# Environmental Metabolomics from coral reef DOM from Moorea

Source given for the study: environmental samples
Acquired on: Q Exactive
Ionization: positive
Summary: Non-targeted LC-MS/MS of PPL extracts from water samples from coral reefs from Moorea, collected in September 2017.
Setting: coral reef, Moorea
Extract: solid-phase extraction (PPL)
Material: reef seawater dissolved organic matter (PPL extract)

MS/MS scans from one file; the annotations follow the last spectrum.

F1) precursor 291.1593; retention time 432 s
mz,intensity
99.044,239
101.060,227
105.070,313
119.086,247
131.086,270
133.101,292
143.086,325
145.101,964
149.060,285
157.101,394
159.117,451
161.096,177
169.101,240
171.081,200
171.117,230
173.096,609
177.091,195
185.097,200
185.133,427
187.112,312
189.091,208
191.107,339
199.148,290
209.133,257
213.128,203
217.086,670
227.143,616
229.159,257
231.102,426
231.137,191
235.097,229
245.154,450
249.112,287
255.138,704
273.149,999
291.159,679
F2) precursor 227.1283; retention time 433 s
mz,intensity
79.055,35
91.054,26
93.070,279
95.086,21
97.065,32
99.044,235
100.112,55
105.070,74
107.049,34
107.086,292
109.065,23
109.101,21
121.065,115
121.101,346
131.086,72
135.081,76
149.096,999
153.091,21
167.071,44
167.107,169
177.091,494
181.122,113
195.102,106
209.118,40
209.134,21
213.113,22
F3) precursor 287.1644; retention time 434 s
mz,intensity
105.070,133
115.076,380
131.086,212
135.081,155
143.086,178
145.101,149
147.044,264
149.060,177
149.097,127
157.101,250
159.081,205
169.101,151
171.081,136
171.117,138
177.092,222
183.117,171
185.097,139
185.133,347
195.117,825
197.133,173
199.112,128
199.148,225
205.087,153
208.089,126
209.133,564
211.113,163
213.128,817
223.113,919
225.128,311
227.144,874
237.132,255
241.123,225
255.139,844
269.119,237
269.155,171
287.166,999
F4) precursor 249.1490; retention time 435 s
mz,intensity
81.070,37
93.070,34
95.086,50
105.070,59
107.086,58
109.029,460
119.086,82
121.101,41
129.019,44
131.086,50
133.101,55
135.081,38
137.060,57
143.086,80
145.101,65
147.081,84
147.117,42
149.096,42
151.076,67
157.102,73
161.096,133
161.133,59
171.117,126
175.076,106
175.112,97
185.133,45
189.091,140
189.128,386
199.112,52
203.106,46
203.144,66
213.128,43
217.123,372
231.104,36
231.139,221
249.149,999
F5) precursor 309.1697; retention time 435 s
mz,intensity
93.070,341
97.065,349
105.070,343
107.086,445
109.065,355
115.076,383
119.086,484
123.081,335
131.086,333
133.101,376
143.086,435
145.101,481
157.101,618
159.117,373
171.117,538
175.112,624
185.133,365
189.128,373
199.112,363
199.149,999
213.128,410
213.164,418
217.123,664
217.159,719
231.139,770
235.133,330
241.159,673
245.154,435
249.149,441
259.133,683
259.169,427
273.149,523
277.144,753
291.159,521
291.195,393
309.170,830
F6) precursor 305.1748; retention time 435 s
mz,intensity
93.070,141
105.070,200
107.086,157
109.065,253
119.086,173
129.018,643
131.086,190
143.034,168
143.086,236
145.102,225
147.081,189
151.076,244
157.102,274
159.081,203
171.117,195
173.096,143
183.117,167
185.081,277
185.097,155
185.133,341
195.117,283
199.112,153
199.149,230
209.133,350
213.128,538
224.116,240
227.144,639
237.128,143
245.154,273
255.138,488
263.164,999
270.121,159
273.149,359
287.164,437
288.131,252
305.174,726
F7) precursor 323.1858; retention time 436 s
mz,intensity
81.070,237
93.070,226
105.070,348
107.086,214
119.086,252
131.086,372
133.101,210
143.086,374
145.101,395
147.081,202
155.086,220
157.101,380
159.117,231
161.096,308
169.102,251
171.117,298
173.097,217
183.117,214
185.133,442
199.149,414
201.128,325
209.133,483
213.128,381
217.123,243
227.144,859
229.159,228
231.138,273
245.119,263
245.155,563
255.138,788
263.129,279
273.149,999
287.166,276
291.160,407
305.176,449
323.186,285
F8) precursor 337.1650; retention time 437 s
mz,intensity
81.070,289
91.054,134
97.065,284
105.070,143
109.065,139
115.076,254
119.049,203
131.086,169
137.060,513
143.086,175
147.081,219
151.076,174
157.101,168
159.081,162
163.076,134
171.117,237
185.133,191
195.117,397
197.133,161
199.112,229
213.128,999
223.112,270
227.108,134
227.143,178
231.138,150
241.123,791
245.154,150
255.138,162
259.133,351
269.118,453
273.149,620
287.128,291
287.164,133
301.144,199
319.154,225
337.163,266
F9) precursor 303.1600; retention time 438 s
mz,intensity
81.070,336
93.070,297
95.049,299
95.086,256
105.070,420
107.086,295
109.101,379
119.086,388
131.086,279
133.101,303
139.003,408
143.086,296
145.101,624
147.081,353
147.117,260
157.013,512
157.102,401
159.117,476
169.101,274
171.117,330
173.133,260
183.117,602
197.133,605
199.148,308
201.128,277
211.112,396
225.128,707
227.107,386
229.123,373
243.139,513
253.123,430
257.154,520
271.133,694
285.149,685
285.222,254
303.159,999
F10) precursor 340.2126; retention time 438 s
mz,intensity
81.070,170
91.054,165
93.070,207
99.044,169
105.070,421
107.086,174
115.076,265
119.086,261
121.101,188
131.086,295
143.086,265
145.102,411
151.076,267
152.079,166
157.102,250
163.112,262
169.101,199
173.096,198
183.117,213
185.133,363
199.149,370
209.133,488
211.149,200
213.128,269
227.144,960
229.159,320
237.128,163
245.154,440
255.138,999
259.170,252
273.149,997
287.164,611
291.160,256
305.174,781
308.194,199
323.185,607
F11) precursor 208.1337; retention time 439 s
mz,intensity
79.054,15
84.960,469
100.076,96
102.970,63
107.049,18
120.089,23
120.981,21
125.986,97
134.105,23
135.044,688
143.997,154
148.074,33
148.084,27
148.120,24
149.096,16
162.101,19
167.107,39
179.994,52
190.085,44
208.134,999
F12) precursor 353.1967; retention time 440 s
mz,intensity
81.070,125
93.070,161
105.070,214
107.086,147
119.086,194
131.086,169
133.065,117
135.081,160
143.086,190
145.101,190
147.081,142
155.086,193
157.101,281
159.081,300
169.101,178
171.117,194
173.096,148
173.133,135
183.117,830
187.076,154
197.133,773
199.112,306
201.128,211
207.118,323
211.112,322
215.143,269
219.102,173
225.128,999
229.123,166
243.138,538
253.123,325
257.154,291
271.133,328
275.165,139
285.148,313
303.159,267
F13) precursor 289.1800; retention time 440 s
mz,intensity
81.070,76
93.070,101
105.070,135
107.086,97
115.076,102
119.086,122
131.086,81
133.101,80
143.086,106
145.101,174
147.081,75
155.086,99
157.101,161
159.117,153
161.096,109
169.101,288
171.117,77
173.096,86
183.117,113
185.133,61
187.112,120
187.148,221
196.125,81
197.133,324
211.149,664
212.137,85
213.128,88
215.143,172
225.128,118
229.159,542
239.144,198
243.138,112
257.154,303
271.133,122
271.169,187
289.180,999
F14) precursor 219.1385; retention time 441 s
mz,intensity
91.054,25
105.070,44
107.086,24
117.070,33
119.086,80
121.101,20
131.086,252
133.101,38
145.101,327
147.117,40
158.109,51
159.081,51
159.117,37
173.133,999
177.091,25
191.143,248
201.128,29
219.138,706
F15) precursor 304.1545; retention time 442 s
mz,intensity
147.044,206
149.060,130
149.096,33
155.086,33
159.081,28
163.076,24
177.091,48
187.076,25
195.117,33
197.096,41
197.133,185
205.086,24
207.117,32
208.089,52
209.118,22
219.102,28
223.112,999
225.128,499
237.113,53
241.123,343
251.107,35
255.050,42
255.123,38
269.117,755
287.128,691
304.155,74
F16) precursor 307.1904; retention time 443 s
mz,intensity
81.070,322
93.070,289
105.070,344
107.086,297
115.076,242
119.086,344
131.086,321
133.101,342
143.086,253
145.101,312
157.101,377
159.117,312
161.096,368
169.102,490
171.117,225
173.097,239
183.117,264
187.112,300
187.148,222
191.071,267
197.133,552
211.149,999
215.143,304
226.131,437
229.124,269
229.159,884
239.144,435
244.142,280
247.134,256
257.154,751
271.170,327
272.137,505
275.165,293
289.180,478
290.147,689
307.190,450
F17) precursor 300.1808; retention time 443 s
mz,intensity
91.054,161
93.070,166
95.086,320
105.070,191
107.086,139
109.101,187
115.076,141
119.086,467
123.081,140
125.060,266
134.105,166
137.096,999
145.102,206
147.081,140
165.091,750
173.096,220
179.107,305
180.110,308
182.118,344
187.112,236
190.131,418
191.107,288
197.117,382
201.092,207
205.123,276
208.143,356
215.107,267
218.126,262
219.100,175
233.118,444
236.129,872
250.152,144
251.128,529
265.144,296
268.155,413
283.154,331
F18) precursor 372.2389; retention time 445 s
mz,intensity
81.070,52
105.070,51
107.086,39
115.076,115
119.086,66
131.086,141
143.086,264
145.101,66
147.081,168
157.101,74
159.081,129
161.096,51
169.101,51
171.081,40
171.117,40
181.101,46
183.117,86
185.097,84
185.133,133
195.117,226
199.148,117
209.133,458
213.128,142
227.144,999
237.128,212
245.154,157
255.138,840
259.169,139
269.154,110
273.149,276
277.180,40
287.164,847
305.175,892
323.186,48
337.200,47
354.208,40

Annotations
F1 (291.1593): Ion formula C17H23O4+; adduct and structure open.
Peaks:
  291.159 C17H23O4+ (precursor)
  273.149 C17H21O3+ (H2O lost)
  255.138 C17H19O2+ (2 H2O lost)
  249.112 C14H17O4+ (C3H6 lost)
  245.154 C16H21O2+ (CH2O2 lost)
  235.097 C13H15O4+ (C4H8 lost)
  231.137 C15H19O2+ (C2H4O2 lost)
  231.102 C14H15O3+ (C3H8O lost)
  229.159 C16H21O+ (CH2O3 lost)
  227.143 C16H19O+ (CH2O2 + H2O lost)
  217.086 C13H13O3+ (C4H10O lost)
  213.128 C15H17O+ (C2H6O3 lost)
  209.133 C16H17+ (CH6O4 lost)
  199.148 C15H19+ (C2H4O4 lost)
  191.107 C12H15O2+ (C5H8O2 lost)
  189.091 C12H13O2+ (C5H10O2 lost)
  187.112 C13H15O+ (C4H8O3 lost)
  185.133 C14H17+ (C3H6O4 lost)
  185.097 C13H13O+ (C4H10O3 lost)
  177.091 C11H13O2+ (C6H10O2 lost)
  173.096 C12H13O+ (C5H10O3 lost)
  171.117 C13H15+ (C4H8O4 lost)
  171.081 C12H11O+ (C5H12O3 lost)
  169.101 C13H13+ (C4H10O4 lost)
  161.096 C11H13O+ (C6H10O3 lost)
  159.117 C12H15+ (C5H8O4 lost)
  157.101 C12H13+ (C5H10O4 lost)
  149.060 C9H9O2+ (C8H14O2 lost)
  143.086 C11H11+ (C6H12O4 lost)
  133.101 C10H13+ (C7H10O4 lost)
  119.086 C9H11+ (C8H12O4 lost)
  105.070 C8H9+ (C9H14O4 lost)
  101.060 C5H9O2+ (C12H14O2 lost)
  99.044 C5H7O2+ (C12H16O2 lost)
F2 (227.1283): Ion formula C12H19O4+; adduct and structure open. Estimated probability 1.00.
Peaks:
  209.118 C12H17O3+ (H2O lost)
  195.102 C11H15O3+ (CH4O lost)
  181.122 C11H17O2+ (CH2O2 lost)
  177.091 C11H13O2+ (CH6O2 lost)
  167.107 C10H15O2+ (C2H4O2 lost)
  167.071 C9H11O3+ (C3H8O lost)
  149.096 C10H13O+ (C2H6O3 lost)
  135.081 C9H11O+ (C3H8O3 lost)
  121.101 C9H13+ (C3H6O4 lost)
  121.065 C8H9O+ (C4H10O3 lost)
  107.086 C8H11+ (C4H8O4 lost)
  105.070 C8H9+ (C4H10O4 lost)
  99.044 C5H7O2+ (C7H12O2 lost)
  93.070 C7H9+ (C5H10O4 lost)
F3 (287.1644): Ion formula C18H23O3+; adduct and structure open.
Peaks:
  287.166 C18H23O3+ (precursor)
  269.155 C18H21O2+ (H2O lost)
  255.139 C17H19O2+ (CH4O lost)
  241.123 C16H17O2+ (C2H6O lost)
  227.144 C16H19O+ (C2H4O2 lost)
  225.128 C16H17O+ (C2H6O2 lost)
  223.113 C16H15O+ (C2H8O2 lost)
  213.128 C15H17O+ (C3H6O2 lost)
  211.113 C15H15O+ (C3H8O2 lost)
  209.133 C16H17+ (C2H6O3 lost)
  208.089 C15H12O+•
  205.087 C12H13O3+ (C6H10 lost)
  199.148 C15H19+ (C3H4O3 lost)
  199.112 C14H15O+ (C4H8O2 lost)
  197.133 C15H17+ (C3H6O3 lost)
  195.117 C15H15+ (C3H8O3 lost)
  185.133 C14H17+ (C4H6O3 lost)
  185.097 C13H13O+ (C5H10O2 lost)
  183.117 C14H15+ (C4H8O3 lost)
  177.092 C11H13O2+ (C7H10O lost)
  171.117 C13H15+ (C5H8O3 lost)
  171.081 C12H11O+ (C6H12O2 lost)
  169.101 C13H13+ (C5H10O3 lost)
  159.081 C11H11O+ (C7H12O2 lost)
  157.101 C12H13+ (C6H10O3 lost)
  149.097 C10H13O+ (C8H10O2 lost)
  149.060 C9H9O2+ (C9H14O lost)
  147.044 C9H7O2+ (C9H16O lost)
  143.086 C11H11+ (C7H12O3 lost)
  135.081 C9H11O+ (C9H12O2 lost)
  115.076 C6H11O2+ (C12H12O lost)
  105.070 C8H9+ (C10H14O3 lost)
F4 (249.1490): Ion formula C15H21O3+; adduct and structure open.
Peaks:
  249.149 C15H21O3+ (precursor)
  231.139 C15H19O2+ (H2O lost)
  217.123 C14H17O2+ (CH4O lost)
  213.128 C15H17O+ (2 H2O lost)
  203.144 C14H19O+ (CH2O2 lost)
  203.106 C13H15O2+ (C2H6O lost)
  199.112 C14H15O+ (CH6O2 lost)
  189.128 C13H17O+ (C2H4O2 lost)
  189.091 C12H13O2+ (C3H8O lost)
  185.133 C14H17+ (CH2O2 + H2O lost)
  175.112 C12H15O+ (C3H6O2 lost)
  175.076 C11H11O2+ (C4H10O lost)
  171.117 C13H15+ (C2H6O3 lost)
  161.133 C12H17+ (C3H4O3 lost)
  161.096 C11H13O+ (C4H8O2 lost)
  157.102 C12H13+ (C3H8O3 lost)
  151.076 C9H11O2+ (C6H10O lost)
  149.096 C10H13O+ (C5H8O2 lost)
  147.117 C11H15+ (C4H6O3 lost)
  147.081 C10H11O+ (C5H10O2 lost)
  143.086 C11H11+ (C4H10O3 lost)
  137.060 C8H9O2+ (C7H12O lost)
  135.081 C9H11O+ (C6H10O2 lost)
  133.101 C10H13+ (C5H8O3 lost)
  121.101 C9H13+ (C6H8O3 lost)
  119.086 C9H11+ (C6H10O3 lost)
  109.029 C6H5O2+ (C9H16O lost)
  107.086 C8H11+ (C7H10O3 lost)
  105.070 C8H9+ (C7H12O3 lost)
  95.086 C7H11+ (C8H10O3 lost)
  93.070 C7H9+ (C8H12O3 lost)
  81.070 C6H9+ (C9H12O3 lost)
F5 (309.1697): Ion formula C17H25O5+; adduct and structure open. Estimated probability 0.99.
Peaks:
  309.170 C17H25O5+ (precursor)
  291.159 C17H23O4+ (H2O lost)
  277.144 C16H21O4+ (CH4O lost)
  273.149 C17H21O3+ (2 H2O lost)
  259.133 C16H19O3+ (CH6O2 lost)
  249.149 C15H21O3+ (C2H4O2 lost)
  245.154 C16H21O2+ (CH2O2 + H2O lost)
  235.133 C14H19O3+ (C3H6O2 lost)
  231.139 C15H19O2+ (C2H6O3 lost)
  217.159 C15H21O+ (C2H4O4 lost)
  217.123 C14H17O2+ (C3H8O3 lost)
  213.164 C16H21+ (CH4O5 lost)
  213.128 C15H17O+ (C2H8O4 lost)
  199.149 C15H19+ (C2H6O5 lost)
  199.112 C14H15O+ (C3H10O4 lost)
  189.128 C13H17O+ (C4H8O4 lost)
  185.133 C14H17+ (C3H8O5 lost)
  175.112 C12H15O+ (C5H10O4 lost)
  171.117 C13H15+ (C4H10O5 lost)
  159.117 C12H15+ (C5H10O5 lost)
  157.101 C12H13+ (C5H12O5 lost)
  143.086 C11H11+ (C6H14O5 lost)
  133.101 C10H13+ (C7H12O5 lost)
  123.081 C8H11O+ (C9H14O4 lost)
  119.086 C9H11+ (C8H14O5 lost)
  115.076 C6H11O2+ (C11H14O3 lost)
  109.065 C7H9O+
  107.086 C8H11+
  105.070 C8H9+
  97.065 C6H9O+
  93.070 C7H9+
F6 (305.1748): Ion formula C18H25O4+; adduct and structure open. Estimated probability 1.00.
Peaks:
  305.174 C18H25O4+ (precursor)
  287.164 C18H23O3+ (H2O lost)
  273.149 C17H21O3+ (CH4O lost)
  263.164 C16H23O3+ (C2H2O lost)
  255.138 C17H19O2+ (CH6O2 lost)
  245.154 C16H21O2+ (C2H4O2 lost)
  237.128 C17H17O+ (CH8O3 lost)
  227.144 C16H19O+ (C2H6O3 lost)
  213.128 C15H17O+ (C3H8O3 lost)
  209.133 C16H17+ (C2H8O4 lost)
  199.149 C15H19+ (C3H6O4 lost)
  199.112 C14H15O+ (C4H10O3 lost)
  195.117 C15H15+ (C3H10O4 lost)
  185.133 C14H17+ (C4H8O4 lost)
  185.097 C13H13O+ (C5H12O3 lost)
  185.081 C9H13O4+ (C9H12 lost)
  183.117 C14H15+ (C4H10O4 lost)
  173.096 C12H13O+ (C6H12O3 lost)
  171.117 C13H15+ (C5H10O4 lost)
  159.081 C11H11O+ (C7H14O3 lost)
  157.102 C12H13+ (C6H12O4 lost)
  151.076 C9H11O2+ (C9H14O2 lost)
  147.081 C10H11O+ (C8H14O3 lost)
  143.086 C11H11+ (C7H14O4 lost)
  143.034 C6H7O4+ (C12H18 lost)
  129.018 C5H5O4+ (C13H20 lost)
  119.086 C9H11+ (C9H14O4 lost)
  109.065 C7H9O+ (C11H16O3 lost)
  107.086 C8H11+ (C10H14O4 lost)
  105.070 C8H9+
  93.070 C7H9+
F7 (323.1858): Ion formula C18H27O5+; adduct and structure open. Estimated probability 1.00.
Peaks:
  323.186 C18H27O5+ (precursor)
  305.176 C18H25O4+ (H2O lost)
  291.160 C17H23O4+ (CH4O lost)
  287.166 C18H23O3+ (2 H2O lost)
  273.149 C17H21O3+ (CH6O2 lost)
  255.138 C17H19O2+ (CH8O3 lost)
  245.119 C15H17O3+ (C3H10O2 lost)
  231.138 C15H19O2+ (C3H8O3 lost)
  229.159 C16H21O+ (C2H6O4 lost)
  227.144 C16H19O+ (C2H8O4 lost)
  217.123 C14H17O2+ (C4H10O3 lost)
  213.128 C15H17O+ (C3H10O4 lost)
  209.133 C16H17+ (C2H10O5 lost)
  201.128 C14H17O+ (C4H10O4 lost)
  199.149 C15H19+ (C3H8O5 lost)
  185.133 C14H17+ (C4H10O5 lost)
  173.097 C12H13O+ (C6H14O4 lost)
  171.117 C13H15+ (C5H12O5 lost)
  169.102 C13H13+ (C5H14O5 lost)
  161.096 C11H13O+ (C7H14O4 lost)
  159.117 C12H15+ (C6H12O5 lost)
  157.101 C12H13+ (C6H14O5 lost)
  155.086 C12H11+ (C6H16O5 lost)
  147.081 C10H11O+ (C8H16O4 lost)
  143.086 C11H11+ (C7H16O5 lost)
  133.101 C10H13+ (C8H14O5 lost)
  119.086 C9H11+
  107.086 C8H11+
  105.070 C8H9+
  93.070 C7H9+
  81.070 C6H9+
F8 (337.1650): Ion C18H25O6+, likely [M+H]+ of C18H24O6; structure open. Estimated probability 0.96.
Peaks:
  337.163 C18H25O6+ (precursor)
  319.154 C18H23O5+ (H2O lost)
  301.144 C18H21O4+ (2 H2O lost)
  287.128 C17H19O4+ (CH6O2 lost)
  273.149 C17H21O3+ (CH2O2 + H2O lost)
  269.118 C17H17O3+ (CH8O3 lost)
  259.133 C16H19O3+ (C2H6O3 lost)
  255.138 C17H19O2+ (CH6O4 lost)
  245.154 C16H21O2+ (C2H4O4 lost)
  241.123 C16H17O2+ (C2H8O4 lost)
  231.138 C15H19O2+ (C3H6O4 lost)
  227.143 C16H19O+ (C2H6O5 lost)
  227.108 C15H15O2+ (C3H10O4 lost)
  223.112 C16H15O+ (C2H10O5 lost)
  213.128 C15H17O+ (C3H8O5 lost)
  199.112 C14H15O+ (C4H10O5 lost)
  197.133 C15H17+ (C3H8O6 lost)
  195.117 C15H15+ (C3H10O6 lost)
  185.133 C14H17+ (C4H8O6 lost)
  171.117 C13H15+ (C5H10O6 lost)
  163.076 C10H11O2+ (C8H14O4 lost)
  159.081 C11H11O+ (C7H14O5 lost)
  157.101 C12H13+ (C6H12O6 lost)
  151.076 C9H11O2+ (C9H14O4 lost)
  147.081 C10H11O+ (C8H14O5 lost)
  143.086 C11H11+ (C7H14O6 lost)
  137.060 C8H9O2+
  119.049 C8H7O+
  115.076 C6H11O2+
  109.065 C7H9O+
  105.070 C8H9+
  97.065 C6H9O+
  91.054 C7H7+
  81.070 C6H9+
F9 (303.1600): Tentative composition C18H23O4+.
Peaks:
  303.159 C18H23O4+ (precursor)
  285.149 C18H21O3+ (H2O lost)
  271.133 C17H19O3+ (CH4O lost)
  257.154 C17H21O2+ (CH2O2 lost)
  253.123 C17H17O2+ (CH6O2 lost)
  243.139 C16H19O2+ (C2H4O2 lost)
  229.123 C15H17O2+ (C3H6O2 lost)
  227.107 C15H15O2+ (C3H8O2 lost)
  225.128 C16H17O+ (C2H6O3 lost)
  211.112 C15H15O+ (C3H8O3 lost)
  201.128 C14H17O+ (C4H6O3 lost)
  199.148 C15H19+ (C3H4O4 lost)
  197.133 C15H17+ (C3H6O4 lost)
  183.117 C14H15+ (C4H8O4 lost)
  173.133 C13H17+ (C5H6O4 lost)
  171.117 C13H15+ (C5H8O4 lost)
  169.101 C13H13+ (C5H10O4 lost)
  159.117 C12H15+ (C6H8O4 lost)
  157.102 C12H13+ (C6H10O4 lost)
  147.117 C11H15+ (C7H8O4 lost)
  147.081 C10H11O+ (C8H12O3 lost)
  143.086 C11H11+ (C7H12O4 lost)
  133.101 C10H13+ (C8H10O4 lost)
  119.086 C9H11+ (C9H12O4 lost)
  109.101 C8H13+ (C10H10O4 lost)
  107.086 C8H11+ (C10H12O4 lost)
  105.070 C8H9+ (C10H14O4 lost)
  95.086 C7H11+
  95.049 C6H7O+
  93.070 C7H9+
  81.070 C6H9+
F10 (340.2126): Ion C18H30NO5+, likely [M+NH4]+ of C18H26O5; structure open. Estimated probability 0.96.
Peaks:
  323.185 C18H27O5+ (NH3 lost)
  305.174 C18H25O4+ (H2O + NH3 lost)
  291.160 C17H23O4+ (CH7NO lost)
  287.164 C18H23O3+ (2 H2O + NH3 lost)
  273.149 C17H21O3+ (CH9NO2 lost)
  259.170 C17H23O2+ (CH7NO3 lost)
  255.138 C17H19O2+ (CH11NO3 lost)
  245.154 C16H21O2+ (C2H9NO3 lost)
  237.128 C17H17O+ (CH13NO4 lost)
  229.159 C16H21O+ (C2H9NO4 lost)
  227.144 C16H19O+ (C2H11NO4 lost)
  213.128 C15H17O+ (C3H13NO4 lost)
  211.149 C16H19+ (C2H11NO5 lost)
  209.133 C16H17+ (C2H13NO5 lost)
  199.149 C15H19+ (C3H11NO5 lost)
  185.133 C14H17+ (C4H13NO5 lost)
  183.117 C14H15+ (C4H15NO5 lost)
  173.096 C12H13O+ (C6H17NO4 lost)
  169.101 C13H13+ (C5H17NO5 lost)
  163.112 C11H15O+ (C7H15NO4 lost)
  157.102 C12H13+ (C6H17NO5 lost)
  151.076 C9H11O2+ (C9H19NO3 lost)
  143.086 C11H11+ (C7H19NO5 lost)
  121.101 C9H13+
  119.086 C9H11+
  115.076 C6H11O2+
  107.086 C8H11+
  105.070 C8H9+
  99.044 C5H7O2+
  93.070 C7H9+
  91.054 C7H7+
  81.070 C6H9+
F11 (208.1337): Ion formula C12H18NO2+; adduct and structure open.
Peaks:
  208.134 C12H18NO2+ (precursor)
  167.107 C10H15O2+ (C2H3N lost)
  135.044 C8H7O2+ (C4H11N lost)
  100.076 C5H10NO+ (C7H8O lost)
F12 (353.1967): Ion C19H29O6+, likely [M+H]+ of C19H28O6; structure open.
Peaks:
  303.159 C18H23O4+ (CH6O2 lost)
  285.148 C18H21O3+ (CH8O3 lost)
  275.165 C17H23O3+ (C2H6O3 lost)
  271.133 C17H19O3+ (C2H10O3 lost)
  257.154 C17H21O2+ (C2H8O4 lost)
  253.123 C17H17O2+ (C2H12O4 lost)
  243.138 C16H19O2+ (C3H10O4 lost)
  225.128 C16H17O+ (C3H12O5 lost)
  219.102 C13H15O3+ (C6H14O3 lost)
  215.143 C15H19O+ (C4H10O5 lost)
  207.118 C16H15+ (C3H14O6 lost)
  201.128 C14H17O+ (C5H12O5 lost)
  187.076 C12H11O2+ (C7H18O4 lost)
  183.117 C14H15+ (C5H14O6 lost)
  173.133 C13H17+ (C6H12O6 lost)
  173.096 C12H13O+ (C7H16O5 lost)
  171.117 C13H15+ (C6H14O6 lost)
  169.101 C13H13+ (C6H16O6 lost)
  159.081 C11H11O+ (C8H18O5 lost)
  157.101 C12H13+ (C7H16O6 lost)
  155.086 C12H11+ (C7H18O6 lost)
  147.081 C10H11O+
  143.086 C11H11+
  135.081 C9H11O+
  133.065 C9H9O+
  119.086 C9H11+
  107.086 C8H11+
  105.070 C8H9+
  93.070 C7H9+
  81.070 C6H9+
F13 (289.1800): Ion formula C18H25O3+; adduct and structure open.
Peaks:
  289.180 C18H25O3+ (precursor)
  271.169 C18H23O2+ (H2O lost)
  257.154 C17H21O2+ (CH4O lost)
  243.138 C16H19O2+ (C2H6O lost)
  239.144 C17H19O+ (CH6O2 lost)
  229.159 C16H21O+ (C2H4O2 lost)
  225.128 C16H17O+ (C2H8O2 lost)
  215.143 C15H19O+ (C3H6O2 lost)
  213.128 C15H17O+ (C3H8O2 lost)
  211.149 C16H19+ (C2H6O3 lost)
  197.133 C15H17+ (C3H8O3 lost)
  196.125 C15H16+•
  187.148 C14H19+ (C4H6O3 lost)
  187.112 C13H15O+ (C5H10O2 lost)
  185.133 C14H17+ (C4H8O3 lost)
  183.117 C14H15+ (C4H10O3 lost)
  173.096 C12H13O+ (C6H12O2 lost)
  171.117 C13H15+ (C5H10O3 lost)
  169.101 C13H13+ (C5H12O3 lost)
  161.096 C11H13O+ (C7H12O2 lost)
  159.117 C12H15+ (C6H10O3 lost)
  157.101 C12H13+ (C6H12O3 lost)
  155.086 C12H11+ (C6H14O3 lost)
  147.081 C10H11O+ (C8H14O2 lost)
  143.086 C11H11+ (C7H14O3 lost)
  133.101 C10H13+ (C8H12O3 lost)
  119.086 C9H11+ (C9H14O3 lost)
  115.076 C6H11O2+ (C12H14O lost)
  107.086 C8H11+ (C10H14O3 lost)
  105.070 C8H9+ (C10H16O3 lost)
  93.070 C7H9+ (C11H16O3 lost)
  81.070 C6H9+
F14 (219.1385): Ion formula C14H19O2+; adduct and structure open.
Peaks:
  219.138 C14H19O2+ (precursor)
  191.143 C13H19O+ (CO lost)
  173.133 C13H17+ (CH2O2 lost)
  159.081 C11H11O+ (C3H8O lost)
  119.086 C9H11+ (C5H8O2 lost)
  105.070 C8H9+ (C6H10O2 lost)
F15 (304.1545): Ion C17H22NO4+, likely [M+NH4]+ of C17H18O4; structure open. Estimated probability 0.94.
Peaks:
  304.155 C17H22NO4+ (precursor)
  287.128 C17H19O4+ (NH3 lost)
  269.117 C17H17O3+ (H2O + NH3 lost)
  241.123 C16H17O2+ (CH5NO2 lost)
  237.113 C13H17O4+ (C4H5N lost)
  225.128 C16H17O+ (CH5NO3 lost)
  223.112 C16H15O+ (CH7NO3 lost)
  197.133 C15H17+ (C2H5NO4 lost)
  197.096 C14H13O+ (C3H9NO3 lost)
  177.091 C11H13O2+ (C6H9NO2 lost)
  149.060 C9H9O2+ (C8H13NO2 lost)
  147.044 C9H7O2+ (C8H15NO2 lost)
F16 (307.1904): Ion formula C18H27O4+; adduct and structure open. Estimated probability 0.93.
Peaks:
  307.190 C18H27O4+ (precursor)
  289.180 C18H25O3+ (H2O lost)
  275.165 C17H23O3+ (CH4O lost)
  271.170 C18H23O2+ (2 H2O lost)
  257.154 C17H21O2+ (CH6O2 lost)
  247.134 C15H19O3+ (C3H8O lost)
  239.144 C17H19O+ (CH8O3 lost)
  229.159 C16H21O+ (C2H6O3 lost)
  215.143 C15H19O+ (C3H8O3 lost)
  211.149 C16H19+ (C2H8O4 lost)
  197.133 C15H17+ (C3H10O4 lost)
  191.071 C11H11O3+ (C7H16O lost)
  187.148 C14H19+ (C4H8O4 lost)
  187.112 C13H15O+ (C5H12O3 lost)
  173.097 C12H13O+ (C6H14O3 lost)
  171.117 C13H15+ (C5H12O4 lost)
  161.096 C11H13O+ (C7H14O3 lost)
  159.117 C12H15+ (C6H12O4 lost)
  157.101 C12H13+ (C6H14O4 lost)
  143.086 C11H11+ (C7H16O4 lost)
  133.101 C10H13+ (C8H14O4 lost)
  119.086 C9H11+ (C9H16O4 lost)
  115.076 C6H11O2+ (C12H16O2 lost)
  107.086 C8H11+
  105.070 C8H9+
  93.070 C7H9+
  81.070 C6H9+
F17 (300.1808): Ion formula C15H26NO5+; adduct and structure open. Estimated probability 0.98.
Peaks:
  283.154 C15H23O5+ (NH3 lost)
  268.155 C14H22NO4+ (CH4O lost)
  265.144 C15H21O4+ (H2O + NH3 lost)
  251.128 C14H19O4+ (CH7NO lost)
  236.129 C13H18NO3+ (C2H8O2 lost)
  233.118 C14H17O3+ (CH9NO2 lost)
  215.107 C14H15O2+ (CH11NO3 lost)
  205.123 C13H17O2+ (C2H9NO3 lost)
  201.092 C13H13O2+ (C2H13NO3 lost)
  197.117 C11H17O3+ (C4H9NO2 lost)
  191.107 C12H15O2+ (C3H11NO3 lost)
  187.112 C13H15O+ (C2H11NO4 lost)
  182.118 C10H16NO2+ (C5H10O3 lost)
  179.107 C11H15O2+ (C4H11NO3 lost)
  173.096 C12H13O+ (C3H13NO4 lost)
  165.091 C10H13O2+ (C5H13NO3 lost)
  147.081 C10H11O+ (C5H15NO4 lost)
  137.096 C9H13O+ (C6H13NO4 lost)
  125.060 C7H9O2+ (C8H17NO3 lost)
  123.081 C8H11O+ (C7H15NO4 lost)
  119.086 C9H11+ (C6H15NO5 lost)
  115.076 C6H11O2+ (C9H15NO3 lost)
  109.101 C8H13+ (C7H13NO5 lost)
  107.086 C8H11+ (C7H15NO5 lost)
  105.070 C8H9+ (C7H17NO5 lost)
  95.086 C7H11+
  93.070 C7H9+
  91.054 C7H7+
F18 (372.2389): Ion C19H34NO6+, likely [M+NH4]+ of C19H30O6; structure open.
Peaks:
  337.200 C19H29O5+ (H2O + NH3 lost)
  323.186 C18H27O5+ (CH7NO lost)
  305.175 C18H25O4+ (CH9NO2 lost)
  287.164 C18H23O3+ (CH11NO3 lost)
  277.180 C17H25O3+ (C2H9NO3 lost)
  273.149 C17H21O3+ (C2H13NO3 lost)
  269.154 C18H21O2+ (CH13NO4 lost)
  259.169 C17H23O2+ (C2H11NO4 lost)
  255.138 C17H19O2+ (C2H15NO4 lost)
  245.154 C16H21O2+ (C3H13NO4 lost)
  227.144 C16H19O+ (C3H15NO5 lost)
  209.133 C16H17+ (C3H17NO6 lost)
  199.148 C15H19+ (C4H15NO6 lost)
  195.117 C15H15+ (C4H19NO6 lost)
  185.133 C14H17+ (C5H17NO6 lost)
  185.097 C13H13O+ (C6H21NO5 lost)
  183.117 C14H15+ (C5H19NO6 lost)
  181.101 C14H13+ (C5H21NO6 lost)
  171.081 C12H11O+
  169.101 C13H13+
  161.096 C11H13O+
  159.081 C11H11O+
  157.101 C12H13+
  147.081 C10H11O+
  143.086 C11H11+
  119.086 C9H11+
  115.076 C6H11O2+
  105.070 C8H9+
  81.070 C6H9+
